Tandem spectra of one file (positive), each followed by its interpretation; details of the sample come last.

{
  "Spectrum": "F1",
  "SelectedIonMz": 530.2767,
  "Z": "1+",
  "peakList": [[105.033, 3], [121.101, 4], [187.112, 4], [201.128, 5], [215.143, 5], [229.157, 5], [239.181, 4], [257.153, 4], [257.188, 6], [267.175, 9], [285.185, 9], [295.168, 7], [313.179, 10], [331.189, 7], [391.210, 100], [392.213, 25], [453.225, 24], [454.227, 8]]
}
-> Peaks explained: 453.225 C27H33O6+, 391.210 C22H31O6+, 313.179 C20H25O3+. Likely formula C29H36O8 ([M+NH4]+, ion C29H40NO8+). Likely class: Prenol lipids. Estimated probability 0.98. Observed at 128 s.

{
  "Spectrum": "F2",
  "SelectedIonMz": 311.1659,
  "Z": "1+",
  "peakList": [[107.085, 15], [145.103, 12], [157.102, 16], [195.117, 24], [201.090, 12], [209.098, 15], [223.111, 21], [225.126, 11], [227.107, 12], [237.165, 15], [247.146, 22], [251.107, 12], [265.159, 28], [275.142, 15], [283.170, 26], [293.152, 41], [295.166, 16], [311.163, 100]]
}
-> Fragments: 293.152 C20H21O2+, 283.170 C19H23O2+, 265.159 C19H21O+, 195.117 C15H15+. Tentative composition C20H23O3+. Estimated probability 0.80. Observed at 152 s.

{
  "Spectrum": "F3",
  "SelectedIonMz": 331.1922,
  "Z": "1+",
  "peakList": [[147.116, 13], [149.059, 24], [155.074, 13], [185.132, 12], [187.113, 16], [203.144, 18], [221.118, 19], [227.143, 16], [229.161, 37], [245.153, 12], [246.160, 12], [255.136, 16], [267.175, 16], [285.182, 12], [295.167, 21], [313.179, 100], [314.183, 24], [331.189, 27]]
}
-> Fragments: 313.179 C20H25O3+, 229.161 C16H21O+, 221.118 C13H17O3+, 149.059 C9H9O2+. Tentative composition C20H27O4+. Estimated probability 0.78. Observed at 138 s.

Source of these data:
Organism or sample type: Euphorbia abdelkuri
Acquired on: Maxis II q-TOF
Preparation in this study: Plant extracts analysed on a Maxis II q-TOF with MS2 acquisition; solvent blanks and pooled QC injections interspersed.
Dataset: Various plant parts
MassIVE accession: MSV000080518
